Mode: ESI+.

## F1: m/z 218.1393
95.086 = 930 = C7H11+
97.065 = 2595 = C6H9O+
113.096 = 1334 = C7H13O+
115.076 = 512 = C6H11O2+
143.071 = 442 = C7H11O3+ (loss of C3H9NO)
155.107 = 10000 = C9H15O2+ (loss of CH5NO2)
201.113 = 1160 = C10H17O4+ (loss of NH3)
Assignment: The ion is C10H20NO4+. Observed at 4.3 min.

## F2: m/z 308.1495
216.103 = 887 = C13H14NO2+ (loss of C3H8O3)
230.118 = 3274 = C14H16NO2+ (loss of C2H6O3)
244.097 = 820 = C14H14NO3+ (loss of C2H8O2)
258.113 = 731 = C15H16NO3+ (loss of CH6O2)
262.144 = 1082 = C15H20NO3+ (loss of CH2O2)
276.124 = 1460 = C15H18NO4+ (loss of CH4O)
290.139 = 10000 = C16H20NO4+ (loss of H2O)
308.150 = 7305 = C16H22NO5+ precursor
Assignment: Likely formula C16H21NO5 ([M+H]+, ion C16H22NO5+). Observed at 4.3 min.

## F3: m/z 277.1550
120.081 = 4038 = C8H10N+
129.052 = 589
130.066 = 437
130.087 = 10000 = C6H12NO2+
157.076 = 3032 = C10H9N2+
158.061 = 468 = C10H8NO+
175.087 = 1088 = C10H11N2O+
190.123 = 914 = C12H16NO+ (loss of C3H5NO2)
204.139 = 558 = C13H18NO+ (loss of C2H3NO2)
217.099 = 1278
232.134 = 4543 = C14H18NO2+ (loss of CH3NO)
245.130 = 437 = C14H17N2O2+ (loss of CH4O)
277.155 = 6323 = C15H21N2O3+ precursor
Assignment: Tentative composition C15H21N2O3+. Observed at 4.4 min.

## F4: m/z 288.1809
107.086 = 10000 = C8H11+
110.060 = 546 = C6H8NO+
114.055 = 782 = C5H8NO2+
124.112 = 2991 = C8H14N+
125.060 = 551 = C7H9O2+
135.081 = 1539 = C9H11O+
152.107 = 1895 = C9H14NO+
167.107 = 1541 = C10H15O2+
184.134 = 5708 = C10H18NO2+
202.144 = 501 = C10H20NO3+ (loss of C4H6O2)
288.182 = 588 = C14H26NO5+ precursor
Assignment: Likely formula C14H25NO5 ([M+H]+, ion C14H26NO5+). Observed at 4.4 min.

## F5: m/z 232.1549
97.101 = 449 = C7H13+
112.112 = 1271 = C7H14N+
140.107 = 592 = C8H14NO+ (loss of C3H8O3)
158.118 = 10000 = C8H16NO2+ (loss of C3H6O2)
232.154 = 731 = C11H22NO4+ precursor
Assignment: The ion is C11H22NO4+. Class: Carboxylic acids and derivatives. Observed at 4.4 min.

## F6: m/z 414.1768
83.049 = 1753 = C5H7O+
86.097 = 3882
99.044 = 1757 = C5H7O2+
109.065 = 1760 = C7H9O+
175.075 = 1724 = C11H11O2+
203.108 = 1741
215.107 = 2345 = C14H15O2+
227.107 = 2007 = C15H15O2+
229.122 = 1818 = C15H17O2+
241.123 = 1958 = C16H17O2+
245.118 = 2021 = C15H17O3+
255.102 = 2151 = C16H15O3+
269.118 = 1876 = C17H17O3+
273.113 = 2566 = C16H17O4+
287.092 = 1906 = C16H15O5+
287.128 = 3540 = C17H19O4+
291.123 = 2190 = C16H19O5+
301.108 = 3210 = C17H17O5+
301.144 = 1689 = C18H21O4+
305.138 = 2383 = C17H21O5+
315.123 = 4631 = C18H19O5+ (loss of CH9NO4)
315.160 = 2111
319.118 = 3030 = C17H19O6+ (loss of C2H9NO3)
333.134 = 6807 = C18H21O6+ (loss of CH7NO3)
337.129 = 2556 = C17H21O7+ (loss of C2H7NO2)
343.124 = 1903
343.153 = 2343
347.114 = 1992 = C18H19O7+ (loss of CH9NO2)
351.145 = 4429 = C18H23O7+ (loss of CH5NO2)
361.129 = 7041 = C19H21O7+ (loss of 2 H2O + NH3)
361.167 = 2988
365.125 = 2084 = C18H21O8+ (loss of CH7NO)
379.140 = 10000 = C19H23O8+ (loss of H2O + NH3)
379.178 = 2039
396.163 = 1733
397.151 = 4070 = C19H25O9+ (loss of NH3)
Assignment: The ion is C19H28NO9+. Observed at 4.4 min.

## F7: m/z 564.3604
87.044 = 1013 = C4H7O2+
89.060 = 10000 = C4H9O2+
133.086 = 6597 = C6H13O3+
177.113 = 1882 = C8H17O4+
547.334 = 687 = C24H51O13+ (loss of NH3)
Assignment: Neutral formula C24H50O13 ([M+NH4]+); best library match dodecaethylene glycol, SMILES OCCOCCOCCOCCOCCOCCOCCOCCOCCOCCOCCOCCO. Observed at 4.4 min.

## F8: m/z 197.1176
91.054 = 517 = C7H7+
93.070 = 1199 = C7H9+
105.070 = 836 = C8H9+ (loss of C3H8O3)
107.086 = 4187 = C8H11+ (loss of C3H6O3)
119.086 = 673 = C9H11+ (loss of C2H6O3)
121.065 = 466 = C8H9O+ (loss of C3H8O2)
133.101 = 4175 = C10H13+ (loss of CH2O2 + H2O)
135.117 = 5581 = C10H15+ (loss of CH2O3)
137.060 = 449 = C8H9O2+ (loss of C3H8O)
137.096 = 483 = C9H13O+ (loss of C2H4O2)
151.112 = 636 = C10H15O+ (loss of CH2O2)
161.096 = 3252 = C11H13O+ (loss of 2 H2O)
179.107 = 10000 = C11H15O2+ (loss of H2O)
197.118 = 7344 = C11H17O3+ precursor
Assignment: Level 2: Loliolide | C11H16O3 | [M+H]+ | CC1(C)CC(O)CC2(C)OC(=O)C=C12. Observed at 4.5 min.

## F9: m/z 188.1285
83.086 = 6274 = C6H11+
86.097 = 2058 = C5H12N+
93.070 = 611 = C7H9+ (loss of C2H9NO3)
95.086 = 544 = C7H11+ (loss of C2H7NO3)
110.097 = 769 = C7H12N+ (loss of C2H6O3)
111.081 = 6602 = C7H11O+ (loss of C2H7NO2)
121.065 = 482 = C8H9O+ (loss of CH9NO2)
128.107 = 4456 = C7H14NO+ (loss of C2H4O2)
138.092 = 1466 = C8H12NO+ (loss of CH6O2)
139.076 = 10000 = C8H11O2+ (loss of CH7NO)
143.107 = 612 = C8H15O2+ (loss of CH3NO)
146.118 = 571 = C7H16NO2+ (loss of C2H2O)
156.102 = 9624 = C8H14NO2+ (loss of CH4O)
157.086 = 2240 = C8H13O3+ (loss of CH5N)
170.118 = 899 = C9H16NO2+ (loss of H2O)
174.113 = 4355 = C8H16NO3+ (loss of CH2)
Assignment: Likely formula C9H17NO3 ([M+H]+, ion C9H18NO3+). Class: Fatty Acyls. Observed at 4.6 min.
Ranked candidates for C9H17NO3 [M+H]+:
- methyl 8-amino-8-oxooctanoate, COC(=O)CCCCCCC(N)=O 35%
- 9-amino-9-oxononanoic acid, NC(=O)CCCCCCCC(=O)O 4%
- none of these 61%

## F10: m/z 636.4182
87.044 = 1510 = C4H7O2+
89.060 = 10000 = C4H9O2+
133.086 = 8657 = C6H13O3+
177.113 = 2688 = C8H17O4+
591.359 = 841 = C26H55O14+ (loss of C2H7N)
636.415 = 1125 = C28H62NO14+ precursor
Assignment: Likely formula C28H58O14 ([M+NH4]+, ion C28H62NO14+). Class: Organooxygen compounds. Observed at 4.6 min.
Ranked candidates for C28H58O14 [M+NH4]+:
- CCOCCOCCOCCOCCOCCOCCOCCOCCOCCOCCOCCOCCOCCO 19%
- OCCOCCOCCOCCOCCOCCOCCCCOCCOCCOCCOCCOCCOCCO (in silico) 13%
- none of these 68%

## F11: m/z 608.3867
87.044 = 1236 = C4H7O2+
89.060 = 10000 = C4H9O2+
131.071 = 428
133.086 = 6572 = C6H13O3+
177.113 = 1937 = C8H17O4+
591.360 = 466
Assignment: Level 3: C26H54O14 | [M+NH4]+ | HO-PEG13-OH or isomer | OCCOCCOCCOCCOCCOCCOCCOCCOCCOCCOCCOCCOCCO. Observed at 4.6 min.

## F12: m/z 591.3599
87.044 = 1268 = C4H7O2+
89.060 = 10000 = C4H9O2+
133.086 = 5791 = C6H13O3+
177.113 = 1247 = C8H17O4+
Assignment: C26H54O14, seen as [M+H]+. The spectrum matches HO-PEG13-OH, OCCOCCOCCOCCOCCOCCOCCOCCOCCOCCOCCOCCOCCO (MSI level 2). Observed at 4.6 min.

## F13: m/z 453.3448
83.086 = 269 = C6H11+
100.112 = 3120 = C6H14N+
111.044 = 211 = C6H7O2+
127.087 = 185 = C6H11N2O+
128.071 = 333 = C6H10NO2+
139.087 = 371 = C7H11N2O+
140.071 = 154 = C7H10NO2+
182.154 = 914 = C11H20NO+
209.165 = 3164 = C12H21N2O+
210.149 = 2725 = C12H20NO2+
226.192 = 1151 = C12H24N3O+
227.176 = 183 = C12H23N2O2+
228.160 = 276 = C12H22NO3+
326.281 = 581 = C18H36N3O2+
335.245 = 156 = C18H31N4O2+
336.229 = 1099 = C18H30N3O3+
417.324 = 172 = C24H41N4O2+ (loss of 2 H2O)
435.334 = 3408 = C24H43N4O3+ (loss of H2O)
453.345 = 10000 = C24H45N4O4+ precursor
Assignment: The ion is C24H45N4O4+. Class: Lactams. Observed at 4.6 min.

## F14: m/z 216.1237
83.086 = 5640 = C6H11+
97.065 = 6499 = C6H9O+
107.086 = 1499 = C8H11+
109.065 = 2729 = C7H9O+
111.081 = 583 = C7H11O+
121.101 = 869 = C9H13+ (loss of CH5NO4)
125.096 = 1904 = C8H13O+ (loss of C2H5NO3)
141.055 = 10000 = C7H9O3+ (loss of C3H9NO)
153.091 = 1765 = C9H13O2+ (loss of CH5NO2)
156.101 = 655
163.076 = 927 = C10H11O2+ (loss of 2 H2O + NH3)
166.086 = 450 = C9H12NO2+ (loss of CH6O2)
171.102 = 561 = C9H15O3+ (loss of CH3NO)
181.086 = 910 = C10H13O3+ (loss of H2O + NH3)
181.123 = 784
184.097 = 555 = C9H14NO3+ (loss of CH4O)
185.081 = 510 = C9H13O4+ (loss of CH5N)
199.061 = 1025
199.097 = 4202 = C10H15O4+ (loss of NH3)
Assignment: Likely formula C10H14O4 ([M+NH4]+, ion C10H18NO4+). Observed at 4.7 min.

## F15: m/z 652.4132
87.044 = 1569 = C4H7O2+
89.060 = 10000 = C4H9O2+
131.071 = 434 = C6H11O3+
133.086 = 6162 = C6H13O3+
177.113 = 1740 = C8H17O4+
Assignment: Formula C28H58O15, ion [M+NH4]+. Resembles HO-PEG14-OH (OCCOCCOCCOCCOCCOCCOCCOCCOCCOCCOCCOCCOCCOCCO) but not peak for peak; possibly an isomer. Observed at 4.7 min.

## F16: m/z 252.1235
80.050 = 431 = C5H6N+
83.013 = 629 = C4H3O2+
94.065 = 518 = C6H8N+
95.049 = 2174 = C6H7O+
96.045 = 807 = C5H6NO+
101.023 = 419 = C4H5O3+
106.065 = 605 = C7H8N+
107.086 = 681 = C8H11+
108.045 = 688 = C6H6NO+
110.060 = 762 = C6H8NO+
122.060 = 972 = C7H8NO+
123.044 = 1942 = C7H7O2+
124.076 = 872 = C7H10NO+
124.112 = 416 = C8H14N+
134.060 = 2021 = C8H8NO+
136.112 = 1565 = C9H14N+
138.055 = 2003 = C7H8NO2+
149.024 = 505 = C8H5O3+
150.055 = 3726 = C8H8NO2+
152.071 = 1482 = C8H10NO2+
152.107 = 723 = C9H14NO+
164.071 = 739 = C9H10NO2+ (loss of C4H8O2)
164.107 = 1235 = C10H14NO+ (loss of C3H4O3)
166.050 = 2146 = C8H8NO3+ (loss of C5H10O)
168.066 = 894 = C8H10NO3+ (loss of C5H8O)
178.050 = 10000 = C9H8NO3+ (loss of C4H10O)
178.123 = 638 = C11H16NO+ (loss of C2H2O3)
188.107 = 403 = C12H14NO+ (loss of CH2O2 + H2O)
192.066 = 2144 = C10H10NO3+ (loss of C3H8O)
196.061 = 1731 = C9H10NO4+ (loss of C4H8)
206.118 = 2915 = C12H16NO2+ (loss of CH2O2)
234.113 = 4182 = C13H16NO3+ (loss of H2O)
252.123 = 3992 = C13H18NO4+ precursor
Assignment: The ion is C13H18NO4+. Observed at 4.8 min.

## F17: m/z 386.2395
97.065 = 1115 = C6H9O+
103.076 = 4363 = C5H11O2+
117.055 = 10000 = C5H9O3+
121.065 = 1097 = C8H9O+
131.050 = 770 = C9H7O+
139.076 = 842 = C8H11O2+
147.102 = 1785 = C7H15O3+
148.076 = 923
149.060 = 1149 = C9H9O2+
161.081 = 1224 = C7H13O4+
166.123 = 649 = C10H16NO+
184.053 = 2817
185.037 = 1003
202.064 = 1230
222.113 = 769
259.133 = 791
266.103 = 1741
273.113 = 1005
277.110 = 732
287.128 = 1240
291.123 = 1079
305.103 = 667
305.139 = 1930
308.107 = 853
315.123 = 873
315.160 = 652
319.118 = 714
323.149 = 1029
333.134 = 2192
333.170 = 790
337.129 = 641
351.107 = 684
351.145 = 3159
351.182 = 649
369.156 = 1124
386.238 = 3240 = C16H36NO9+ precursor
Assignment: Likely formula C16H32O9 ([M+NH4]+, ion C16H36NO9+). Class: Carboxylic acids and derivatives. Observed at 4.9 min.
Ranked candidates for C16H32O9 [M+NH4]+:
- COCCOCCOCCOCCOCCOCCOCC(=O)OC 35%
- COCCOCCOCCOCCOCCOCCOCCC(=O)O 5%
- none of these 60%

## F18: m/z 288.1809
75.044 = 1014 = C3H7O2+
79.054 = 489 = C6H7+
86.060 = 641 = C4H8NO+
87.044 = 1422 = C4H7O2+
96.045 = 575 = C5H6NO+
107.086 = 10000 = C8H11+
109.101 = 652 = C8H13+
110.060 = 1214 = C6H8NO+
114.055 = 465 = C5H8NO2+
122.060 = 912 = C7H8NO+
124.112 = 4460 = C8H14N+
125.060 = 711 = C7H9O2+
125.096 = 434 = C8H13O+
133.032 = 433
135.081 = 1946 = C9H11O+
152.107 = 4688 = C9H14NO+
153.091 = 1553 = C9H13O2+
164.071 = 572
167.107 = 1295 = C10H15O2+
170.118 = 6196 = C9H16NO2+
182.082 = 2585
184.134 = 8262 = C10H18NO2+
202.144 = 3953 = C10H20NO3+ (loss of C4H6O2)
224.092 = 613
270.126 = 1516
270.170 = 8730 = C14H24NO4+ (loss of H2O)
288.182 = 2380 = C14H26NO5+ precursor
Assignment: Likely formula C14H25NO5 ([M+H]+, ion C14H26NO5+). Observed at 4.9 min.

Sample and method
Source given for the study: environmental samples
Instrument: Q Exactive
Study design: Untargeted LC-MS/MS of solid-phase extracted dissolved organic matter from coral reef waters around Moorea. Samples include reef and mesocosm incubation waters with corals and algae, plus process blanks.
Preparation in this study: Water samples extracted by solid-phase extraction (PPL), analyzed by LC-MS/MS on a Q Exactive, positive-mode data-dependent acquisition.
Extract: solid-phase extraction (PPL)
Setting: coral reef, Moorea
Material: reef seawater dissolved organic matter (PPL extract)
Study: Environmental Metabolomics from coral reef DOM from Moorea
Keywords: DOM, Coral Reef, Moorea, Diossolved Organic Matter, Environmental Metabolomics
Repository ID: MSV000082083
